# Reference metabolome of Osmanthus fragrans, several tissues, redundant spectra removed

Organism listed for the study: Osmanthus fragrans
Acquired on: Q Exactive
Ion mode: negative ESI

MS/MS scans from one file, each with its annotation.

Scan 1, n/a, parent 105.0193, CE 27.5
>70% | 105.0192 [precursor]
30-70% | 72.9930 [C2HO3- (CH4O lost)]
10-30% | 59.0137 [C2H3O2- (CH2O2 lost)] 75.0087 [C2H3O3- (CH2O lost)]
<10% | 73.9963
Identity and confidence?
Composition C3H5O4-; not identified further.

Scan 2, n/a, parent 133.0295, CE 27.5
>70% | 105.0345 [C7H5O- (CO lost)] 133.0294 [precursor]
10-30% | 77.0396 [C6H5- (C2O2 lost)] 95.0501 115.0035
<10% | 71.0138 89.0396 [C7H5- (CO2 lost)] 93.0347 106.0383 123.0458
What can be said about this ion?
C8H5O2-; most likely C8H6O2 as [M-H]-. No structure assigned.
Chance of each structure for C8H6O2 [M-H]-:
- 2-hydroxybicyclo[4.2.0]octa-1(6),2,4-trien-7-one, O=C1Cc2c(O)cccc21, p=0.09
- Benzofuran-5-ol, Oc1ccc2occc2c1, p=0.03
- other, p=0.88

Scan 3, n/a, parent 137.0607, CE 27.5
>70% | 93.0345 [C6H5O- (C2H4O lost)] 137.0607 [precursor]
10-30% | 106.0424 [C7H6O-•] 108.0217 [C6H4O2-•] 119.0501 [C8H7O- (H2O lost)]
<10% | 81.0344 [C5H5O- (C3H4O lost)] 94.0378 107.0504 [C7H7O- (CH2O lost)] 109.0294 [C6H5O2- (C2H4 lost)] 123.0325
What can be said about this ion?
Composition C8H9O2-; not identified further. Class: Phenols.

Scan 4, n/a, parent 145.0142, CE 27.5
>70% | 101.0244 [C4H5O3- (CO2 lost)]
10-30% | 57.0344 [C3H5O- (C2O4 lost)] 71.0138 [C3H3O2- (C2H2O3 lost)] 73.0294 [C3H5O2- (C2O3 lost)] 87.0085 [C3H3O3- (C2H2O2 lost)] 115.0036 [C4H3O4- (CH2O lost)] 145.0140 [precursor]
<10% | 72.9929 [C2HO3- (C3H4O2 lost)] 99.0087 [C4H3O3- (CH2O2 lost)] 127.0039 [C5H3O4- (H2O lost)]
Identity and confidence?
Composition C5H5O5-; not identified further.

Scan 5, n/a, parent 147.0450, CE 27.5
>70% | 71.0138 [C3H3O2- (C6H4 lost)] 147.0451 [precursor]
30-70% | 99.0086
10-30% | 59.0138 [C2H3O2- (C7H4 lost)] 119.0498 [C8H7O- (CO lost)]
<10% | 55.0185 [C3H3O- (C6H4O lost)] 57.0345 75.0086 89.0245 129.0191
Which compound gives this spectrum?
Composition C9H7O2-; not identified further.

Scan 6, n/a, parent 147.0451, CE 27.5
>70% | 147.0451 [precursor]
10-30% | 59.0136 [C2H3O2- (C7H4 lost)] 71.0138 [C3H3O2- (C6H4 lost)] 99.0087 119.0502 [C8H7O- (CO lost)]
<10% | 51.0251 [C4H3- (C5H4O2 lost)] 57.0345 75.0089 89.0241 103.0553 [C8H7- (CO2 lost)]
What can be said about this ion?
Composition C9H7O2-; not identified further.

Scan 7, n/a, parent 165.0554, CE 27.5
>70% | 121.0294 [C7H5O2- (C2H4O lost)]
30-70% | 95.0501 [C6H7O- (C3H2O2 lost)] 123.0451 [C7H7O2- (C2H2O lost)]
<10% | 69.0344 [C4H5O- (C5H4O2 lost)] 93.0345 108.0218 122.0324 137.0606 147.0450 165.0555 [precursor]
What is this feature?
Composition C9H9O3-; not identified further.

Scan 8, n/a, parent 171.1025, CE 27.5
>70% | 171.1024 [precursor]
10-30% | 89.0243 [C3H5O3- (C6H10 lost)] 127.0765 [C7H11O2- (C2H4O lost)]
<10% | 59.0137 [C2H3O2-] 61.9882 88.9880 99.0087 [C4H3O3- (C5H12 lost)] 125.0970 [C8H13O- (CH2O2 lost)] 127.1127 [C8H15O- (CO2 lost)] 144.0453
What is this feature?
Composition C9H15O3-; not identified further.

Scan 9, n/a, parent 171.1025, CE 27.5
>70% | 171.1025 [precursor]
<10% | 59.0137 [C2H3O2-] 76.9576 89.0244 [C3H5O3- (C6H10 lost)] 99.0089 [C4H3O3- (C5H12 lost)] 112.9855 125.0971 [C8H13O- (CH2O2 lost)] 127.0764 [C7H11O2- (C2H4O lost)] 127.1129 [C8H15O- (CO2 lost)] 144.0452
Identity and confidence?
Composition C9H15O3-; not identified further.

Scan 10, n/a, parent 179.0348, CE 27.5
>70% | 135.0451 [C8H7O2- (CO2 lost)]
10-30% | 179.0348 [precursor]
<10% | 134.0373 136.0483
What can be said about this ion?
Composition C9H7O4-; not identified further. Class: Cinnamic acids and derivatives.

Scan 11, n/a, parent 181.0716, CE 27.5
>70% | 59.0137 [C2H3O2-] 71.0137 [C3H3O2-] 101.0244 [C4H5O3- (C2H8O3 lost)] 181.0715 [precursor]
30-70% | 89.0244 [C3H5O3- (C3H8O3 lost)]
10-30% | 73.0294 [C3H5O2-] 83.0137 [C4H3O2- (C2H10O4 lost)] 85.0294 [C4H5O2- (C2H8O4 lost)] 119.0349 [C4H7O4- (C2H6O2 lost)] 163.0609 [C6H11O5- (H2O lost)]
What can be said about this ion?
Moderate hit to Mannitol, OCC(O)C(O)C(O)C(O)CO; C6H14O6 as [M-H]-. The formula is firmer than the structure. Class: Organic oxygen compounds / Organooxygen compounds.

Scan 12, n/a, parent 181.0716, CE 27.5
>70% | 71.0137 [C3H3O2-] 101.0243 [C4H5O3- (C2H8O3 lost)] 181.0715 [precursor]
30-70% | 59.0137 [C2H3O2-] 89.0243 [C3H5O3- (C3H8O3 lost)]
10-30% | 73.0294 [C3H5O2-] 85.0294 [C4H5O2- (C2H8O4 lost)] 119.0349 [C4H7O4- (C2H6O2 lost)] 163.0610 [C6H11O5- (H2O lost)]
<10% | 113.0243 [C5H5O3- (CH8O3 lost)]
Identity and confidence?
[M-H]- of C6H14O6. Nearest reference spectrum Mannitol, OCC(O)C(O)C(O)C(O)CO; the fit is partial, so an isomer is as likely. Belongs to Organic oxygen compounds / Organooxygen compounds.
